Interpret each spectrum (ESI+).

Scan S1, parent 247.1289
strong (>30%): 86.0965 [C5H12N+ (C5H7NO5 lost)] 88.0394 [C3H6NO2+ (C7H13NO3 lost)] 104.0529 116.0708 [C5H10NO2+ (C5H9NO3 lost)] 132.1022 [C6H14NO2+ (C4H5NO3 lost)] 141.1026 [C7H13N2O+ (C3H6O4 lost)] 166.0864 [C9H12NO2+ (CH7NO3 lost)] 201.1239 [C9H17N2O3+ (CH2O2 lost)] 212.0919 [C10H14NO4+ (H2O + NH3 lost)]
medium (5-30%): 56.0500 [C3H6N+ (C7H13NO5 lost)] 69.0702 [C5H9+ (C5H10N2O5 lost)] 70.0654 [C4H8N+ (C6H11NO5 lost)] 87.0553 [C3H7N2O+ (C7H12O4 lost)] 98.0237 [C4H4NO2+ (C6H15NO3 lost)] 156.1020 [C8H14NO2+ (C2H5NO3 lost)] 181.0610 183.1131 [C9H15N2O2+ (CH2O2 + H2O lost)] 184.0431 187.1081 [C8H15N2O3+ (C2H4O2 lost)] 229.1183 [C10H17N2O4+ (H2O lost)] 230.0483 247.1287 [C10H19N2O5+ (precursor)]
Result: Putatively aspartylleucine (C10H18N2O5, [M+H]+): CC(C)CC(NC(=O)C(N)CC(=O)O)C(=O)O No standard was run, so an isomer is possible. (Organic acids and derivatives > Carboxylic acids and derivatives). RT 0.6 min.

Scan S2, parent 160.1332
strong (>30%): 97.0648 [C6H9O+ (C2H9NO lost)] 101.0597 [C5H9O2+ (C3H9N lost)] 160.1331 [C8H18NO2+ (precursor)]
medium (5-30%): 55.0547 [C4H7+ (C4H11NO2 lost)] 60.0812 [C3H10N+ (C5H8O2 lost)] 69.0701 [C5H9+ (C3H9NO2 lost)] 70.0654 [C4H8N+ (C4H10O2 lost)] 79.0544 [C6H7+ (C2H11NO2 lost)] 100.0756 [C5H10NO+ (C3H8O lost)] 113.0710 113.9638 114.1278 [C7H16N+ (CH2O2 lost)] 125.0599 143.0704
weak (<5%): 71.0687 83.0492 [C5H7O+ (C3H11NO lost)] 85.0648 [C5H9O+ (C3H9NO lost)] 114.0550 114.0743 116.0707 [C5H10NO2+ (C3H8 lost)] 131.9744 142.0864
Result: Composition C8H18NO2+; not identified further. Estimated probability 0.99. RT 0.4 min.

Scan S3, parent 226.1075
strong (>30%): 70.0654 [C4H8N+ (C7H8O4 lost)] 116.0707 [C5H10NO2+ (C6H6O2 lost)] 226.1074 [C11H16NO4+ (precursor)]
medium (5-30%): 82.0652 [C5H8N+ (C6H8O4 lost)] 84.0445 [C4H6NO+ (C7H10O3 lost)] 84.0809 [C5H10N+ (C6H6O4 lost)] 87.0441 [C4H7O2+ (C7H9NO2 lost)] 113.9638 126.0552 [C6H8NO2+ (C5H8O2 lost)] 133.0320 139.0393 [C7H7O3+ (C4H9NO lost)] 152.0707 [C8H10NO2+ (C3H6O2 lost)] 154.0499 [C7H8NO3+ (C4H8O lost)] 180.0656 [C9H10NO3+ (C2H6O lost)] 181.0973 182.0452 [C8H8NO4+ (C3H8 lost)] 182.0815 [C9H12NO3+ (C2H4O lost)] 208.0971 [C11H14NO3+ (H2O lost)] 209.0924
weak (<5%): 166.0863 [C9H12NO2+ (C2H4O2 lost)] 181.1336 208.0606
Result: Ion C11H16NO4+, likely [M+H]+ of C11H15NO4; structure open. Estimated probability 0.75. RT 0.6 min.

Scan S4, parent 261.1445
strong (>30%): 84.0445 [C4H6NO+ (C7H15NO4 lost)] 86.0965 [C5H12N+ (C6H9NO5 lost)] 132.1022 [C6H14NO2+ (C5H7NO3 lost)] 197.1289 [C10H17N2O2+ (CH2O2 + H2O lost)] 243.1340 [C11H19N2O4+ (H2O lost)]
medium (5-30%): 102.0550 [C4H8NO2+ (C7H13NO3 lost)] 129.0661 [C5H9N2O2+ (C6H12O3 lost)] 143.1181 [C7H15N2O+ (C4H6O4 lost)] 198.1324 225.1234 [C11H17N2O3+ (2 H2O lost)] 242.1499 244.1375
weak (<5%): 83.0605 [C4H7N2+ (C7H14O5 lost)] 87.0998
Result: Ion C11H21N2O5+, likely [M+H]+ of C11H20N2O5; structure open. Class: Carboxylic acids and derivatives. Estimated probability 0.99. RT 0.6 min.
Structure candidates for C11H20N2O5 [M+H]+, most likely first: 43% glutamylisoleucine, CCC(C)C(NC(=O)C(N)CCC(=O)O)C(=O)O | 3% Glu-Leu, CC(C)CC(NC(=O)C(N)CCC(=O)O)C(=O)O | 3% gamma-Glu-Ile, CCC(C)C(NC(=O)CCC(N)C(=O)O)C(=O)O | 51% none of these

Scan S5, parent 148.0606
strong (>30%): 84.0445 [C4H6NO+ (CH2O2 + H2O lost)] 102.0550 [C4H8NO2+ (CH2O2 lost)]
medium (5-30%): 84.0809 88.0393 105.0336 130.0502 [C5H8NO3+ (H2O lost)] 130.0865 148.0606 [C5H10NO4+ (precursor)]
weak (<5%): 85.0478
Result: [M+H]+, C5H9NO4, NC(CCC(=O)O)C(=O)O, glutamic acid [level 2]. Belongs to Organic acids and derivatives / Carboxylic acids and derivatives. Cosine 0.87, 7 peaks. RT 0.6 min.

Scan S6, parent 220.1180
strong (>30%): 90.0550 [C3H8NO2+ (C6H10O3 lost)] 202.1078 [C9H16NO4+ (H2O lost)] 220.1179 [C9H18NO5+ (precursor)]
medium (5-30%): 60.0448 72.0446 [C3H6NO+ (C6H12O4 lost)] 85.0649 [C5H9O+ (C4H9NO4 lost)] 86.0965 [C5H12N+ (C4H6O5 lost)] 98.0237 [C4H4NO2+ (C5H14O3 lost)] 103.0754 [C5H11O2+ (piece *C(O)C(C)(C)CO)] 116.0344 [C4H6NO3+ (piece *C(=O)NCCC(=O)O)] 124.0759 [C7H10NO+ (C2H8O4 lost)] 132.1022 142.0865 [C7H12NO2+ (C2H6O3 lost)] 184.0971 [C9H14NO3+ (2 H2O lost)]
Result: Putatively pantothenic acid (C9H17NO5, [M+H]+): CC(C)(CO)C(O)C(=O)NCCC(=O)O. (Organic oxygen compounds > Organooxygen compounds). RT 0.6 min.

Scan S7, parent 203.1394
strong (>30%): 86.0965 [C5H12N+ (C4H7NO3 lost)] 109.0649 [C7H9O+ (C2H10N2O2 lost)] 132.1022 [C6H14NO2+ (C3H5NO lost)]
medium (5-30%): 55.0183 [C3H3O+ (C6H16N2O2 lost)] 60.0448 [C2H6NO+ (C7H13NO2 lost)] 84.0445 [C4H6NO+ (C5H13NO2 lost)] 84.0809 [C5H10N+ (C4H9NO3 lost)] 85.0285 [C4H5O2+ (C5H14N2O lost)] 97.0649 [C6H9O+ (C3H10N2O2 lost)] 113.0962 [C7H13O+ (C2H6N2O2 lost)] 121.0650 [C8H9O+ (CH10N2O2 lost)] 125.0599 [C7H9O2+ (C2H10N2O lost)] 125.0963 [C8H13O+ (CH6N2O2 lost)] 127.0756 [C7H11O2+ (C2H8N2O lost)] 130.0502 [C5H8NO3+ (C4H11N lost)] 139.0758 [C8H11O2+ (CH8N2O lost)] 155.1068 158.1176 [C8H16NO2+ (CH3NO lost)] 167.0704 185.0812 186.0764 186.1128 [C9H16NO3+ (NH3 lost)]
Result: Ion C9H19N2O3+, likely [M+H]+ of C9H18N2O3; structure open. Estimated probability 0.77. RT 0.7 min.

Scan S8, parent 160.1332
strong (>30%): 60.0812 [C3H10N+ (C5H8O2 lost)] 101.0598 [C5H9O2+ (C3H9N lost)] 160.1332 [C8H18NO2+ (precursor)]
medium (5-30%): 55.0547 [C4H7+ (C4H11NO2 lost)]
weak (<5%): 83.0493 [C5H7O+ (C3H11NO lost)] 102.0631
Result: Composition C8H18NO2+; not identified further. Estimated probability 1.00. RT 0.3 min.

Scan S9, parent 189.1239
strong (>30%): 86.0965 [C5H12N+ (C3H5NO3 lost)] 132.1021 [C6H14NO2+ (C2H3NO lost)] 143.1181 [C7H15N2O+ (CH2O2 lost)]
medium (5-30%): 75.0555 [C2H7N2O+ (C6H10O2 lost)] 87.0998 144.1213
weak (<5%): 69.0701 [C5H9+ (C3H8N2O3 lost)]
Result: Ion C8H17N2O3+, likely [M+H]+ of C8H16N2O3; structure open. Estimated probability 0.96. RT 0.5 min.
Structure candidates for C8H16N2O3 [M+H]+, most likely first: 15% Gly-Ile, CCC(C)C(NC(=O)CN)C(=O)O | 12% Gly-Leu, CC(C)CC(NC(=O)CN)C(=O)O | 73% none of these

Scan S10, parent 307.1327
strong (>30%): 56.0499 [C3H6N+] 84.0808 [C5H10N+] 98.0965 130.0865 [C6H12NO2+ (C6H11NO3S lost)] 134.0273 [C4H8NO2S+ (C8H15NO3 lost)] 223.0747 [C7H15N2O4S+ (C5H8O lost)] 307.1306 [C12H23N2O5S+ (precursor)]
medium (5-30%): 57.0704 [C4H9+] 70.0655 [C4H8N+] 72.0811 [C4H10N+] 81.0336 [C5H5O+] 85.0649 [C5H9O+] 86.0965 [C5H12N+] 88.0216 [C3H6NS+] 116.0708 [C5H10NO2+ (C7H13NO3S lost)] 123.0442 127.0393 [C6H7O3+ (C6H16N2O2S lost)] 159.0916 [C10H11N2+ (C2H12O5S lost)] 160.0426 [C6H10NO2S+ (C6H13NO3 lost)] 172.0969 [C8H14NO3+ (C4H9NO2S lost)] 186.1128 [C9H16NO3+ (C3H7NO2S lost)] 290.1599
Result: C12H22N2O5S, [M+H]+: CCCCC(=O)NC(CCSCC(N)C(=O)O)C(=O)O or an isomer (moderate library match). RT 0.8 min.

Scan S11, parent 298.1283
strong (>30%): 120.0809 [C8H10N+ (C6H10O6 lost)] 234.1124 [C13H16NO3+ (CH2O2 + H2O lost)] 262.1072 [C14H16NO4+ (2 H2O lost)] 280.1178 [C14H18NO5+ (H2O lost)]
medium (5-30%): 85.0284 [C4H5O2+] 87.0315 87.0441 [C4H7O2+] 91.0542 [C7H7+] 130.0654 [C9H8N+ (C5H12O6 lost)] 131.0579 132.0810 [C9H10N+ (C5H10O6 lost)] 144.0809 [C10H10N+ (C4H10O6 lost)] 156.0808 [C11H10N+ (C3H10O6 lost)] 166.0862 [C9H12NO2+ (C5H8O4 lost)] 198.0917 [C13H12NO+ (CH8O5 lost)] 206.0925 216.1019 [C13H14NO2+ (CH6O4 lost)] 235.1159 244.0967 [C14H14NO3+ (3 H2O lost)] 252.1229 [C13H18NO4+ (CH2O2 lost)] 263.1107 281.1215
Result: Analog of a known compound (O=CC(NC(Cc1ccccc1)C(=O)O)C(O)C(O)C(O)CO); mass difference -30.0106, -CH2O. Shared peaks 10, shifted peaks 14. That gives C14H19NO6 ([M+H]+). The formula is firmer than the structure. RT 0.5 min.

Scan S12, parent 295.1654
strong (>30%): 84.0809 [C5H10N+] 130.0866 [C6H12NO2+ (C9H11NO2 lost)] 295.1652 [C15H23N2O4+ (precursor)]
medium (5-30%): 70.0654 [C4H8N+] 72.0810 [C4H10N+] 81.0337 [C5H5O+] 85.0649 [C5H9O+] 86.0966 [C5H12N+] 96.0444 [C5H6NO+ (C10H17NO3 lost)] 124.0761 [C7H10NO+ (C8H13NO3 lost)] 200.1285 [C10H18NO3+ (C5H5NO lost)]
weak (<5%): 67.0545 [C5H7+] 69.0702 [C5H9+] 71.0494 [C4H7O+] 88.0757 [C4H10NO+] 102.0913 [C5H12NO+ (C10H11NO3 lost)] 116.0709 [C5H10NO2+ (C10H13NO2 lost)] 137.0462 138.1280 [C9H16N+ (C6H7NO4 lost)] 154.1226 [C9H16NO+ (C6H7NO3 lost)] 225.1228 [C11H17N2O3+ (C4H6O lost)] 251.1138
Result: Composition C15H23N2O4+; not identified further. Class: Carboxylic acids and derivatives. Estimated probability 0.92. RT 0.8 min.

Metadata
Source: Homo sapiens
Mass spectrometer: Q Exactive
Study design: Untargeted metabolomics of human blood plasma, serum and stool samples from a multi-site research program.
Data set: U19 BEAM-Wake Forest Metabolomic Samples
